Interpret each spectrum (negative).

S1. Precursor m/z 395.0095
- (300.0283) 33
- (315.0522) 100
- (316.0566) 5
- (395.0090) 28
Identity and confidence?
Likely formula C16H12O10S ([M-H]-, ion C16H11O10S-). Class: Flavonoids. Confidence 0.99. Elutes at 9.1 min. CE 30.
Fragment ions: 395.0090 precursor; 315.0522 C16H11O7- (SO3 lost); 300.0283 C15H8O7-•
Possible structures for C16H12O10S [M-H]- (probability): Persicarin, COc1cc(-c2oc3cc(O)cc(O)c3c(=O)c2OS(=O)(=O)O)ccc1O, p=18%; COc1cc(-c2oc3cc(O)cc(OS(=O)(=O)O)c3c(=O)c2O)ccc1O, p=7%; Tamarixetin 3-O-sulfate, COc1ccc(-c2oc3cc(O)cc(O)c3c(=O)c2OS(=O)(=O)O)cc1O, p=3%; other, p=72%

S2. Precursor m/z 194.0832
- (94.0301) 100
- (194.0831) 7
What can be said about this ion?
Composition C10H12NO3-; not identified further. May be an in-source fragment. Confidence 0.97. Elutes at 8.0 min. CE 30.
Fragment ions: 194.0831 precursor; 94.0301 C5H4NO-

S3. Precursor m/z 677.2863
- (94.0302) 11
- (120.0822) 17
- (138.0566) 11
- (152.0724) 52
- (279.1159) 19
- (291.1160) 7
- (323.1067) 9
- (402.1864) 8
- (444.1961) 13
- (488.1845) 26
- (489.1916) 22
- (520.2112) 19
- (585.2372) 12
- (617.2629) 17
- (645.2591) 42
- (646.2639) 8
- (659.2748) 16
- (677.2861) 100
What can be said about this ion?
Composition C35H41N4O10-; not identified further. Class: Tetrapyrroles and derivatives. Confidence 0.97. Elutes at 8.7 min. CE 30.
Fragment ions: 677.2861 precursor; 659.2748 C35H39N4O9- (H2O lost); 645.2591 C34H37N4O9- (CH4O lost); 617.2629 C33H37N4O8- (C2H4O2 lost); 489.1916 C29H29O7-; 444.1961 C28H28O5-•; 402.1864 C29H24NO-; 291.1160 C6H19N4O9-; 152.0724 C8H10NO2-; 138.0566 C7H8NO2-; 120.0822 C8H10N-; 94.0302 C5H4NO-

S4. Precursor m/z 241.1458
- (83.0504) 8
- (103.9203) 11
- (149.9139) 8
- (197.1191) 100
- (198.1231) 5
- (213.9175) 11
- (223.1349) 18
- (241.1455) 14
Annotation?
Likely formula C13H22O4 ([M-H]-, ion C13H21O4-). Confidence 0.98. Elutes at 8.4 min. CE 30.
Fragment ions: 241.1455 precursor; 223.1349 C13H19O3- (H2O lost); 197.1191 C11H17O3- (C2H4O lost); 83.0504 C5H7O-

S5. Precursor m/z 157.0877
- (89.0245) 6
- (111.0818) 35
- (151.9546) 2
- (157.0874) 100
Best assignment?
Composition C8H13O3-; not identified further. Confidence 0.98. Elutes at 8.1 min. CE 30.
Fragment ions: 157.0874 precursor; 111.0818 C7H11O- (CH2O2 lost); 89.0245 C3H5O3- (C5H8 lost)

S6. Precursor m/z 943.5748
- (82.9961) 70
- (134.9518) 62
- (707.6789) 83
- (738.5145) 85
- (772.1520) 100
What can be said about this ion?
Unassigned. Elutes at 8.4 min. CE 30.

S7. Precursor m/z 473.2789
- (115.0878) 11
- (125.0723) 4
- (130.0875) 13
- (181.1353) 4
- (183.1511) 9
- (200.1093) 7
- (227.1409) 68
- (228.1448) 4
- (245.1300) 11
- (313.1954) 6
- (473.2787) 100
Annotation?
Likely formula C25H38N4O5 ([M-H]-, ion C25H37N4O5-). Class: Polypeptides. Confidence 0.96. Elutes at 8.3 min. CE 30.
Fragment ions: 473.2787 precursor; 245.1300 C14H17N2O2-; 227.1409 C11H19N2O3-; 183.1511 C10H19N2O-; 181.1353 C10H17N2O-; 130.0875 C6H12NO2-; 125.0723 C6H9N2O-; 115.0878 C5H11N2O-
Possible structures for C25H38N4O5 [M-H]- (probability): CC(C)CC(NC(=O)C1CCCN1C(=O)C(Cc1ccccc1)NC(=O)C(N)C(C)C)C(=O)O (in silico), p=10%; CCC(C)C(NC(=O)C1CCCN1C(=O)C(Cc1ccccc1)NC(=O)C(N)C(C)C)C(=O)O (in silico), p=9%; other, p=81%

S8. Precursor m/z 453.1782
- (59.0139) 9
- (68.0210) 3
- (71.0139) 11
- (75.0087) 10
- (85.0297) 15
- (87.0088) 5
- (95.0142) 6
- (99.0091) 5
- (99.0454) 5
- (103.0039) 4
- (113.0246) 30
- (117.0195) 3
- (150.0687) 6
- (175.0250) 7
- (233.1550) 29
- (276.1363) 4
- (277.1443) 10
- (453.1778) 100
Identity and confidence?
Neutral formula C22H30O10 ([M-H]-); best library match alpha-CEHC glucuronide, SMILES Cc1c(C)c2c(c(C)c1OC1OC(C(=O)O)C(O)C(O)C1O)CCC(C)(CCC(=O)O)O2. No standard was run, so an isomer is possible. Belongs to Organic oxygen compounds / Organooxygen compounds. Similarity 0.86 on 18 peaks. Elutes at 7.6 min. CE 30.
Fragment ions: 453.1778 precursor; 277.1443 C16H21O4-; 276.1363 C16H20O4-•; 233.1550 C15H21O2-; 175.0250 C6H7O6-; 150.0687 C9H10O2-•; 117.0195 C4H5O4-; 113.0246 C5H5O3-; 103.0039 C3H3O4-; 99.0454 C5H7O2-; 99.0091 C4H3O3-; 95.0142 C5H3O2-; 87.0088 C3H3O3-; 85.0297 C4H5O2-; 75.0087 C2H3O3-; 71.0139 C3H3O2-; 59.0139 C2H3O2-

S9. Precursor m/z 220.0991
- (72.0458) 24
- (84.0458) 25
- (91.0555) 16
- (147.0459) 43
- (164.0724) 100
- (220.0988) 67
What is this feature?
Composition C12H14NO3-; not identified further. Class: Carboxylic acids and derivatives. Confidence 1.00. Elutes at 8.2 min. CE 30.
Fragment ions: 220.0988 precursor; 164.0724 C9H10NO2- (C3H4O lost); 147.0459 C9H7O2- (C3H7NO lost); 91.0555 C7H7-; 84.0458 C4H6NO-; 72.0458 C3H6NO-

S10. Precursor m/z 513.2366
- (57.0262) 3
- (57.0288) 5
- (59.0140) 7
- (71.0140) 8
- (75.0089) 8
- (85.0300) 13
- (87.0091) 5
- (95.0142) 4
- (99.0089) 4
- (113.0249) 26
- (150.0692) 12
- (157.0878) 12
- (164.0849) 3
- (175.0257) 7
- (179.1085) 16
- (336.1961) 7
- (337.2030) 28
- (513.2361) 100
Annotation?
Composition C25H37O11-; not identified further. Confidence 0.98. Elutes at 8.3 min. CE 30.
Fragment ions: 513.2361 precursor; 337.2030 C19H29O5-; 179.1085 C11H15O2-; 175.0257 C6H7O6-; 164.0849 C10H12O2-•; 157.0878 C8H13O3-; 150.0692 C9H10O2-•; 113.0249 C5H5O3-; 99.0089 C4H3O3-; 95.0142 C5H3O2-; 87.0091 C3H3O3-; 85.0300 C4H5O2-; 75.0089 C2H3O3-; 71.0140 C3H3O2-; 59.0140 C2H3O2-

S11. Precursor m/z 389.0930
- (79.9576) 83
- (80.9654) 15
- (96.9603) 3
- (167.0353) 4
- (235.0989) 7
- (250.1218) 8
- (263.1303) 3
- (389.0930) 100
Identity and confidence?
Likely formula C16H22O9S ([M-H]-, ion C16H21O9S-). Confidence 0.93. Elutes at 8.1 min. CE 30.
Fragment ions: 389.0930 precursor; 167.0353 C8H7O4-; 96.9603 HO4S-; 80.9654 HO3S-

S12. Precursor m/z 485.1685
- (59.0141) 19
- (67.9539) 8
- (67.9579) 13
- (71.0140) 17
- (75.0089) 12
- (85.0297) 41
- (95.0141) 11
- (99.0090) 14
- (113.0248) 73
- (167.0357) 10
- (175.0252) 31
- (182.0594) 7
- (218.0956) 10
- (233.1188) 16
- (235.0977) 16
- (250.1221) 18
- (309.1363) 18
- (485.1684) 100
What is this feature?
Likely formula C22H30O12 ([M-H]-, ion C22H29O12-). Confidence 0.98. Elutes at 8.0 min. CE 30.
Fragment ions: 485.1684 precursor; 250.1221 C14H18O4-•; 235.0977 C13H15O4-; 233.1188 C14H17O3-; 218.0956 C13H14O3-•; 175.0252 C6H7O6-; 167.0357 C8H7O4-; 113.0248 C5H5O3-; 99.0090 C4H3O3-; 95.0141 C5H3O2-; 85.0297 C4H5O2-; 75.0089 C2H3O3-; 71.0140 C3H3O2-; 59.0141 C2H3O2-

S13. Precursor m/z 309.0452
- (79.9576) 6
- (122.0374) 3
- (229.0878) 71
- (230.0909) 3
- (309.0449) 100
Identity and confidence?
Likely formula C14H14O6S ([M-H]-, ion C14H13O6S-). Class: Stilbenes. Confidence 0.98. Elutes at 8.1 min. CE 30.
Fragment ions: 309.0449 precursor; 229.0878 C14H13O3- (SO3 lost)

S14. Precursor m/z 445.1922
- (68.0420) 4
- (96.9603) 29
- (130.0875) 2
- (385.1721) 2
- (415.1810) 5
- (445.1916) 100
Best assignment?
Likely formula C21H34O8S ([M-H]-, ion C21H33O8S-). Class: Steroids and steroid derivatives. Confidence 0.95. Elutes at 8.4 min. CE 30.
Fragment ions: 445.1916 precursor; 415.1810 C20H31O7S- (CH2O lost); 96.9603 HO4S-
Possible structures for C21H34O8S [M-H]- (probability): CC12CCC(O)CC1CCC1C2C(OS(=O)(=O)O)CC2(C)C1CCC2(O)C(=O)CO (in silico), p=8%; Ptilosteroid A, C=CC1C(O)C(O)C2C3CCC4C(O)C(O)C(OS(=O)(=O)O)CC4(C)C3CCC12C, p=5%; CC12CCC(OS(=O)(=O)O)CC1CCC1C2C(O)CC2(C)C1CCC2(O)C(=O)CO (in silico), p=4%; other, p=83%

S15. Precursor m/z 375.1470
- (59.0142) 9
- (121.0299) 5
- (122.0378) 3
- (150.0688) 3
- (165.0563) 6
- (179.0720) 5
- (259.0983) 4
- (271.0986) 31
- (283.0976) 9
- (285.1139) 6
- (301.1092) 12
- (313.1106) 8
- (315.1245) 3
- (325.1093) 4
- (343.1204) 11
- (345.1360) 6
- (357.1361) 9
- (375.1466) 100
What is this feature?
Composition C20H23O7-; not identified further. Confidence 0.96. Elutes at 8.5 min. CE 30.
Fragment ions: 375.1466 precursor; 325.1093 C19H17O5- (CH6O2 lost); 315.1245 C18H19O5- (C2H4O2 lost); 301.1092 C17H17O5- (C3H6O2 lost); 285.1139 C17H17O4- (C3H6O3 lost); 283.0976 C17H15O4- (C3H8O3 lost); 271.0986 C16H15O4-; 259.0983 C15H15O4-; 179.0720 C10H11O3-; 165.0563 C9H9O3-; 121.0299 C7H5O2-; 59.0142 C2H3O2-

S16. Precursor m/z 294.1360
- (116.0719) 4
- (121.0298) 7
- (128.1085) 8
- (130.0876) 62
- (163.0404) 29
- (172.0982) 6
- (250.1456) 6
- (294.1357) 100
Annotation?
Composition C15H20NO5-; not identified further. Class: Carboxylic acids and derivatives. Confidence 1.00. Elutes at 7.9 min. CE 30.
Fragment ions: 294.1357 precursor; 250.1456 C14H20NO3- (CO2 lost); 172.0982 C8H14NO3-; 163.0404 C9H7O3-; 130.0876 C6H12NO2-; 128.1085 C7H14NO-; 121.0298 C7H5O2-; 116.0719 C5H10NO2-

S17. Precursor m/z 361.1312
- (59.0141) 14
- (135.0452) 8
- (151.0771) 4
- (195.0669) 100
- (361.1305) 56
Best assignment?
Likely formula C19H22O7 ([M-H]-, ion C19H21O7-). Confidence 0.99. Elutes at 8.3 min. CE 30.
Fragment ions: 361.1305 precursor; 195.0669 C10H11O4-; 151.0771 C9H11O2-; 135.0452 C8H7O2-; 59.0141 C2H3O2-

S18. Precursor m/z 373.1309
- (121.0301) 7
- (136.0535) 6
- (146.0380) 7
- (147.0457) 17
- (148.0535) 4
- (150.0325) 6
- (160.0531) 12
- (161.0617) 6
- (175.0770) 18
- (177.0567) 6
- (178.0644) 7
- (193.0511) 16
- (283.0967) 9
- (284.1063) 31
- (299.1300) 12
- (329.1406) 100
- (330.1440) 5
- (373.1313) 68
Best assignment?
Likely formula C20H22O7 ([M-H]-, ion C20H21O7-). Confidence 0.99. Elutes at 9.1 min. CE 30.
Fragment ions: 373.1313 precursor; 329.1406 C19H21O5- (CO2 lost); 299.1300 C18H19O4- (C2H2O3 lost); 284.1063 C17H16O4-•; 283.0967 C17H15O4- (C3H6O3 lost); 193.0511 C10H9O4-; 177.0567 C10H9O3-; 175.0770 C11H11O2-; 161.0617 C10H9O2-; 160.0531 C10H8O2-•; 147.0457 C9H7O2-; 121.0301 C7H5O2-
Possible structures for C20H22O7 [M-H]- (probability): lariciresinoic acid, COc1cc(CC2COC(c3ccc(O)c(OC)c3)C2C(=O)O)ccc1O, p=14%; isohydroxymatairesinol, COc1cc(CC2C(=O)OC(c3ccc(O)c(OC)c3)C2CO)ccc1O, p=5%; other, p=81%

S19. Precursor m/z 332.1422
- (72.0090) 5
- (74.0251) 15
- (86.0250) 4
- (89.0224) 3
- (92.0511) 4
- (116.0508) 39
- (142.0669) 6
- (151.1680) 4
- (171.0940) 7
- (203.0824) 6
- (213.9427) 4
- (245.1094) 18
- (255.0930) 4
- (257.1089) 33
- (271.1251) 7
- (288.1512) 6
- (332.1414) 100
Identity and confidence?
Composition C20H18N3O2-; not identified further. Class: Indoles and derivatives. Confidence 1.00. Elutes at 8.6 min. CE 30.
Fragment ions: 332.1414 precursor; 288.1512 C19H18N3- (CO2 lost); 271.1251 C19H15N2- (CH3NO2 lost); 257.1089 C18H13N2- (C2H5NO2 lost); 255.0930 C18H11N2- (C2H7NO2 lost); 245.1094 C17H13N2- (C3H5NO2 lost); 203.0824 C11H11N2O2-; 142.0669 C10H8N-; 116.0508 C8H6N-; 92.0511 C6H6N-; 86.0250 C3H4NO2-; 74.0251 C2H4NO2-; 72.0090 C2H2NO2-

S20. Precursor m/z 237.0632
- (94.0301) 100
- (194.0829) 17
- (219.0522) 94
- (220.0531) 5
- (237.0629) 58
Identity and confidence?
Precursor ion composition C9H9N4O4-; no structure assigned. Elutes at 8.0 min. CE 30.
Fragment ions: 237.0629 precursor; 219.0522 C9H7N4O3- (H2O lost); 94.0301 C5H4NO-

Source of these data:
Acquired on: Thermo Scientific Q Exactive Plus
